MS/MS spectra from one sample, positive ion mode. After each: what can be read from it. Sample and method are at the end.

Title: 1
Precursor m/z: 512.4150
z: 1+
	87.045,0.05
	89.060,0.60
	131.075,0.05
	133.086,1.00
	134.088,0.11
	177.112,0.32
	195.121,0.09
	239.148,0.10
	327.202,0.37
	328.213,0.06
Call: Likely formula C26H54O8 ([M+NH4]+, ion C26H58NO8+). Likely class: Organooxygen compounds. RT = 7.1 min.
Peaks: 327.202: C14H31O8+ | 239.148: C10H23O6+ | 195.121: C8H19O5+ | 177.112: C8H17O4+ | 133.086: C6H13O3+ | 89.060: C4H9O2+ | 87.045: C4H7O2+
Candidates for C26H54O8 [M+NH4]+, with the chance of each: 30% Dodecylheptaglycol, CCCCCCCCCCCCOCCOCCOCCOCCOCCOCCOCCO | 5% CCCCCCCCCCC(C)OCCOCCOCCOCCOCCOCCOCCO (in silico) | 65% not listed

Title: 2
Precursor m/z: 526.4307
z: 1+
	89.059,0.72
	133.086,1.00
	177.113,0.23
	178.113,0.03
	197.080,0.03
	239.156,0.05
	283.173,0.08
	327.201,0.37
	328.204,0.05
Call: Likely formula C27H56O8 ([M+NH4]+, ion C27H60NO8+). Likely class: Organooxygen compounds. RT = 7.5 min.
Peaks: 327.201: C14H31O8+ | 283.173: C12H27O7+
Candidates for C27H56O8 [M+NH4]+, with the chance of each: 19% CCCCCCCCCCCCCOCCOCCOCCOCCOCCOCCOCCO | 10% CCCCCCCCCCCC(C)OCCOCCOCCOCCOCCOCCOCCO (in silico) | 71% not listed

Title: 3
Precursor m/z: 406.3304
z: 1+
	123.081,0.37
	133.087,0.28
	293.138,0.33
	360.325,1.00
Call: Ion formula C25H44NO3+; adduct and structure open. RT = 8.4 min.
Peaks: 360.325: C24H42NO+ | 123.081: C8H11O+
Candidates for C25H43NO3 [M+H]+, with the chance of each: 9% 2-(1-methyl-4-octadecanoylpyrrol-2-yl)acetic acid, CCCCCCCCCCCCCCCCCC(=O)c1cc(CC(=O)O)n(C)c1 | 6% 2-amino-3-(4-hexadecoxyphenyl)propanoic acid, CCCCCCCCCCCCCCCCOc1ccc(CC(N)C(=O)O)cc1 | 85% not listed

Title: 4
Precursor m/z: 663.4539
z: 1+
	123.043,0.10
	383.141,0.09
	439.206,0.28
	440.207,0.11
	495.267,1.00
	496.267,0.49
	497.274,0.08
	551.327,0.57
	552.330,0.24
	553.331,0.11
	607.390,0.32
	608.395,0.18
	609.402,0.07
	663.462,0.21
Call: Putatively Tris(2,4-di-tert-butylphenyl)phosphate (C42H63O4P, [M+H]+): CC(C)(C)c1ccc(OP(=O)(Oc2ccc(C(C)(C)C)cc2C(C)(C)C)Oc2ccc(C(C)(C)C)cc2C(C)(C)C)c(C(C)(C)C)c1 Regioisomers cannot be ruled out by MS2. Class: Organic acids and derivatives / Organic phosphoric acids and derivatives. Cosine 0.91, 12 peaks. RT = 10.9 min.
Peaks: 609.402: C38H58O4P+ | 607.390: C38H56O4P+ | 551.327: C34H48O4P+ | 495.267: C30H40O4P+ | 383.141: C22H24O4P+

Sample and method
MS platform: maXis
Sample metadata: run type: blank
Project: Urine Storage Study 5.16.22
Repository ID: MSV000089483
